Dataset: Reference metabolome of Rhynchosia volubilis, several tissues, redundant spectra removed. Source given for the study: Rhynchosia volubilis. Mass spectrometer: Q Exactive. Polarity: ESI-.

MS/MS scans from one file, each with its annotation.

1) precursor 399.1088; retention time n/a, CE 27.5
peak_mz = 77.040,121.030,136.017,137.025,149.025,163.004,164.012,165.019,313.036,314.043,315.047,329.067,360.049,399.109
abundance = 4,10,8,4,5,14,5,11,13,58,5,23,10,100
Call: Ion C21H19O8-, likely [M-H]- of C21H20O8; structure open. Confidence 1.00.
Peak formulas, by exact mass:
  399.109: C21H19O8- (precursor)
  329.067: C17H13O7-
  314.043: C16H10O7-•
  313.036: C16H9O7-
  165.019: C8H5O4-
  149.025: C8H5O3-
  137.025: C7H5O3-
  136.017: C7H4O3-•
  121.030: C7H5O2-
  77.040: C6H5-

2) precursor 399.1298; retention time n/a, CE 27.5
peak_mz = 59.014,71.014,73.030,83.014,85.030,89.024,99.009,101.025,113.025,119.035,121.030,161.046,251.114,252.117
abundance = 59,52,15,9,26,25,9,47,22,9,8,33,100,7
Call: Ion C18H23O10-, likely [M-H]- of C18H24O10; structure open. Confidence 0.91.
Peak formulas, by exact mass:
  251.114: C10H19O7-
  161.046: C6H9O5-
  121.030: C7H5O2-
  119.035: C4H7O4-
  113.025: C5H5O3-
  101.025: C4H5O3-
  99.009: C4H3O3-
  89.024: C3H5O3-
  85.030: C4H5O2-
  83.014: C4H3O2-
  73.030: C3H5O2-
  71.014: C3H3O2-
  59.014: C2H3O2-

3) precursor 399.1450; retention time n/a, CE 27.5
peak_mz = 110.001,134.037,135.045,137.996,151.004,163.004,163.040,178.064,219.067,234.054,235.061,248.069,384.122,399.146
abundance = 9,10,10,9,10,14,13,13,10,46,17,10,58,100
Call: Ion C22H23O7-, likely [M-H]- of C22H24O7; structure open. Confidence 0.97.
Peak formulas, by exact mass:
  399.146: C22H23O7- (precursor)
  384.122: C21H20O7-•
  248.069: C13H12O5-•
  235.061: C12H11O5-
  234.054: C12H10O5-•
  219.067: C12H11O4-
  178.064: C10H10O3-•
  163.040: C9H7O3-
  135.045: C8H7O2-
  134.037: C8H6O2-•

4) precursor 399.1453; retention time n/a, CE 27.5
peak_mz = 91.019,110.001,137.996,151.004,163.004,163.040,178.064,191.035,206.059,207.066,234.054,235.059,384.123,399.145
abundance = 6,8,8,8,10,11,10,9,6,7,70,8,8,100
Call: Ion C22H23O7-, likely [M-H]- of C22H24O7; structure open. Confidence 0.98.
Peak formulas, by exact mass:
  399.145: C22H23O7- (precursor)
  234.054: C12H10O5-•
  207.066: C11H11O4-
  191.035: C10H7O4-
  178.064: C10H10O3-•
  163.040: C9H7O3-

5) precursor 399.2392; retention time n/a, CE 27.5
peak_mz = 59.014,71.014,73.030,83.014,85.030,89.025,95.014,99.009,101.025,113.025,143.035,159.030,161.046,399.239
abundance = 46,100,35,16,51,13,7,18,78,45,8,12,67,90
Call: Ion C21H35O7-, likely [M-H]- of C21H36O7; structure open. Likely class: Prenol lipids. Confidence 0.96.
Peak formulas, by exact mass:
  399.239: C21H35O7- (precursor)
  161.046: C6H9O5-
  159.030: C6H7O5-
  143.035: C6H7O4-
  113.025: C5H5O3-
  101.025: C4H5O3-
  99.009: C4H3O3-
  95.014: C5H3O2-
  89.025: C3H5O3-
  85.030: C4H5O2-
  83.014: C4H3O2-
  73.030: C3H5O2-
  71.014: C3H3O2-
  59.014: C2H3O2-

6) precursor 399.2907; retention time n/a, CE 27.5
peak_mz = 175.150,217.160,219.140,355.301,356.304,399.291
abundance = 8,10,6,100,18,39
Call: Ion C26H39O3-, likely [M-H]- of C26H40O3; structure open. Confidence 0.98.
Peak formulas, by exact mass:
  399.291: C26H39O3- (precursor)
  355.301: C25H39O-
  219.140: C14H19O2-
  217.160: C15H21O-
  175.150: C13H19-
Ranked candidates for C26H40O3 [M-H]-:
  CC1CCC(C(C)C)C(c2c(O)cc(C3C(C)CCC4CCCCC43)oc2=O)C1 (in silico): 6%
  CCCCC1CCCCC(C)C(=O)C2=CC3C4CCCC4CCC3C2CC(=O)O1: 4%
  CCCCCCCc1ccc(C(=O)C(C(=O)O)C2CC(C)CCC2C(C)C)cc1 (in silico): 3%
  other: 87%

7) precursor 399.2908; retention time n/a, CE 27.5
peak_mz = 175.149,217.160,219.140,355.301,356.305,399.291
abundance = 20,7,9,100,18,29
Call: Ion C26H39O3-, likely [M-H]- of C26H40O3; structure open. Confidence 0.98.
Peak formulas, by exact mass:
  399.291: C26H39O3- (precursor)
  355.301: C25H39O-
  219.140: C14H19O2-
  217.160: C15H21O-
  175.149: C13H19-
Ranked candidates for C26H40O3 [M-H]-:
  CC1CCC(C(C)C)C(c2c(O)cc(C3C(C)CCC4CCCCC43)oc2=O)C1 (in silico): 6%
  CCCCC1CCCCC(C)C(=O)C2=CC3C4CCCC4CCC3C2CC(=O)O1: 4%
  CCCCCCCc1ccc(C(=O)C(C(=O)O)C2CC(C)CCC2C(C)C)cc1 (in silico): 3%
  other: 87%

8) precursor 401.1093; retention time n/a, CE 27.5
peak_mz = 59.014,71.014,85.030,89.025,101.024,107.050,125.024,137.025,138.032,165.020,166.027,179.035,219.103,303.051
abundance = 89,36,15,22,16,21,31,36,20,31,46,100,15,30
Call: Ion C17H21O11-, likely [M-H]- of C17H22O11; structure open. Confidence 0.83.
Peak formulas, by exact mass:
  303.051: C15H11O7-
  219.103: C13H15O3-
  179.035: C9H7O4-
  166.027: C8H6O4-•
  165.020: C8H5O4-
  138.032: C7H6O3-•
  137.025: C7H5O3-
  125.024: C6H5O3-
  107.050: C7H7O-
  101.024: C4H5O3-
  89.025: C3H5O3-
  85.030: C4H5O2-
  71.014: C3H3O2-
  59.014: C2H3O2-

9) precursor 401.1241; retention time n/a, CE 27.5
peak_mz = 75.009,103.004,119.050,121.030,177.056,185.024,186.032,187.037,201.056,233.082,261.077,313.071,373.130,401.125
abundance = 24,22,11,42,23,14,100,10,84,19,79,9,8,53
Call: Best ion formula, uncertain: C21H21O8-. Confidence 0.81.
Peak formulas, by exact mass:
  401.125: C21H21O8- (precursor)
  373.130: C20H21O7-
  261.077: C14H13O5-
  233.082: C13H13O4-
  201.056: C12H9O3-
  186.032: C11H6O3-•
  177.056: C10H9O3-
  121.030: C7H5O2-
  119.050: C8H7O-
  103.004: C3H3O4-
  75.009: C2H3O3-

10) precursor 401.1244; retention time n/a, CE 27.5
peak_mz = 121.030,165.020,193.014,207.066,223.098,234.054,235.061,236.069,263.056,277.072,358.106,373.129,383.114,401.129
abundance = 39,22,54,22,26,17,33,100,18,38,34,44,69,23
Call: Ion C21H21O8-, likely [M-H]- of C21H22O8; structure open. Confidence 0.99.
Peak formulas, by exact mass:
  401.129: C21H21O8- (precursor)
  383.114: C21H19O7-
  373.129: C20H21O7-
  358.106: C19H18O7-•
  277.072: C14H13O6-
  263.056: C13H11O6-
  236.069: C12H12O5-•
  235.061: C12H11O5-
  234.054: C12H10O5-•
  223.098: C12H15O4-
  207.066: C11H11O4-
  193.014: C9H5O5-
  165.020: C8H5O4-
  121.030: C7H5O2-
Ranked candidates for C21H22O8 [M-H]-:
  COc1c(O)c(CC=C(C)C)c2c(c1O)C(=O)C(O)C(c1ccc(O)c(O)c1)O2 (in silico): 12%
  COc1c(O)c(CC=C(C)C)c2c(c1O)C(=O)C(O)C(c1cc(O)ccc1O)O2: 4%
  COc1c(O)c(CC=C(C)C)c(O)c2c1OC(c1ccc(O)c(O)c1)C(O)C2=O (in silico): 3%
  COc1c(O)c2c(c(O)c1CC=C(C)C)C(=O)C(O)C(c1ccc(O)c(O)c1)O2 (in silico): 3%
  other: 78%

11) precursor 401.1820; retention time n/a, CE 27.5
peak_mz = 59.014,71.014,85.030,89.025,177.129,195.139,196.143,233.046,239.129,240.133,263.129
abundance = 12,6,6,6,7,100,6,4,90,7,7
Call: Ion formula C19H29O9-; adduct and structure open. Confidence 1.00.
Peak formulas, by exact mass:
  263.129: C15H19O4-
  239.129: C13H19O4-
  195.139: C12H19O2-
  177.129: C12H17O-
  89.025: C3H5O3-
  85.030: C4H5O2-
  71.014: C3H3O2-
  59.014: C2H3O2-

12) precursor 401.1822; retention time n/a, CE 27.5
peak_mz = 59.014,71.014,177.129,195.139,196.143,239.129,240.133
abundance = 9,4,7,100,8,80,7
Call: Ion formula C19H29O9-; adduct and structure open. Confidence 1.00.
Peak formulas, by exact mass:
  239.129: C13H19O4-
  195.139: C12H19O2-
  177.129: C12H17O-
  71.014: C3H3O2-
  59.014: C2H3O2-

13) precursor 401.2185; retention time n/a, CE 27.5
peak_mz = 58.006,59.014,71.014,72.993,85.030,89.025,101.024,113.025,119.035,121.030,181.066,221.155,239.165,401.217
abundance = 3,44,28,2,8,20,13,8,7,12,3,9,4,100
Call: Ion C20H33O8-, likely [M-H]- of C20H34O8; structure open. Confidence 0.95.
Peak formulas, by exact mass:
  401.217: C20H33O8- (precursor)
  239.165: C14H23O3-
  221.155: C14H21O2-
  181.066: C13H9O-
  121.030: C7H5O2-
  119.035: C4H7O4-
  113.025: C5H5O3-
  101.024: C4H5O3-
  89.025: C3H5O3-
  85.030: C4H5O2-
  72.993: C2HO3-
  71.014: C3H3O2-
  59.014: C2H3O2-

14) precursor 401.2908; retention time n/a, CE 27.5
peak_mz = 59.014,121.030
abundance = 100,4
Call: Ion formula C22H41O6-; adduct and structure open. Confidence 0.91.
Peak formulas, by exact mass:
  121.030: C7H5O2-
  59.014: C2H3O2-

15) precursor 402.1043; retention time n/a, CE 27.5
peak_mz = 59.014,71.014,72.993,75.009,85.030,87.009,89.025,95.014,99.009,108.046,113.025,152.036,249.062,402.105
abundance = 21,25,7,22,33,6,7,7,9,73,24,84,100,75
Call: Best ion formula, uncertain: C16H20NO11-. Confidence 0.64.
Peak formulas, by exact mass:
  402.105: C16H20NO11- (precursor)
  249.062: C9H13O8-
  152.036: C7H6NO3-
  113.025: C5H5O3-
  108.046: C6H6NO-
  99.009: C4H3O3-
  95.014: C5H3O2-
  89.025: C3H5O3-
  87.009: C3H3O3-
  85.030: C4H5O2-
  75.009: C2H3O3-
  72.993: C2HO3-
  71.014: C3H3O2-
  59.014: C2H3O2-

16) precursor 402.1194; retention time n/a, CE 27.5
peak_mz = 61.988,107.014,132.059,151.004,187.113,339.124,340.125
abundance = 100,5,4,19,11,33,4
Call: The ion is best explained as C20H20NO8-.
Peak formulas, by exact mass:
  187.113: C13H15O-

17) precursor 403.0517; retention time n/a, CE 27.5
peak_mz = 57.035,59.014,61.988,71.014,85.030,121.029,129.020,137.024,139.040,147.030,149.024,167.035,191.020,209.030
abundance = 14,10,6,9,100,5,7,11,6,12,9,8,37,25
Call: C15H15O13- fits the precursor and fragments; [M-H]- of C15H16O13. Structure not assigned.
Peak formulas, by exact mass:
  209.030: C6H9O8-
  191.020: C6H7O7-
  167.035: C8H7O4-
  149.024: C8H5O3-
  147.030: C5H7O5-
  139.040: C7H7O3-
  137.024: C7H5O3-
  129.020: C5H5O4-
  121.029: C7H5O2-
  85.030: C4H5O2-
  71.014: C3H3O2-
  59.014: C2H3O2-
  57.035: C3H5O-

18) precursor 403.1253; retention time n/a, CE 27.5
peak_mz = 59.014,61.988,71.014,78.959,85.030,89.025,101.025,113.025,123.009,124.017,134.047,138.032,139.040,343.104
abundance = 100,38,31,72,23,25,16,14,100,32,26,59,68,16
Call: Ion formula C17H23O11-; adduct and structure open. Confidence 0.97.
Peak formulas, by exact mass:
  343.104: C15H19O9-
  139.040: C7H7O3-
  138.032: C7H6O3-•
  124.017: C6H4O3-•
  113.025: C5H5O3-
  101.025: C4H5O3-
  89.025: C3H5O3-
  85.030: C4H5O2-
  71.014: C3H3O2-
  59.014: C2H3O2-

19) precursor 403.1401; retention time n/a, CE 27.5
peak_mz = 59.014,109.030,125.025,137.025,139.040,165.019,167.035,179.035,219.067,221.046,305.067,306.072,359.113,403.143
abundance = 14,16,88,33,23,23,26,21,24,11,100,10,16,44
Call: Ion C21H23O8-, likely [M-H]- of C21H24O8; structure open. Likely class: Flavonoids. Confidence 0.99.
Peak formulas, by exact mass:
  403.143: C21H23O8- (precursor)
  359.113: C19H19O7-
  305.067: C15H13O7-
  221.046: C11H9O5-
  219.067: C12H11O4-
  179.035: C9H7O4-
  167.035: C8H7O4-
  165.019: C8H5O4-
  139.040: C7H7O3-
  137.025: C7H5O3-
  125.025: C6H5O3-
  109.030: C6H5O2-
  59.014: C2H3O2-

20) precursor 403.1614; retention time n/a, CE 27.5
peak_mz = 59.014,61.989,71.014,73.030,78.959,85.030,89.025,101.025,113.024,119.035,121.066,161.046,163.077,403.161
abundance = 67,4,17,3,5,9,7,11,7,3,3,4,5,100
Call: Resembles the [M-H]- spectrum of 12:4+3O fatty acyl hexoside (O=C(O)CC1CCC(=O)C1CC=CCCOC1OC(CO)C(O)C(O)C1O, m/z 387.1661); the precursor differs by +O. That gives C18H28O10 ([M-H]-). Reads as an extra oxygen (hydroxylated or oxidized form). The formula is firmer than the structure.
Peak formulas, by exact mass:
  403.161: C18H27O10- (precursor)
  119.035: C4H7O4-
  113.024: C5H5O3-
  101.025: C4H5O3-
  89.025: C3H5O3-
  85.030: C4H5O2-
  73.030: C3H5O2-
  71.014: C3H3O2-
  59.014: C2H3O2-
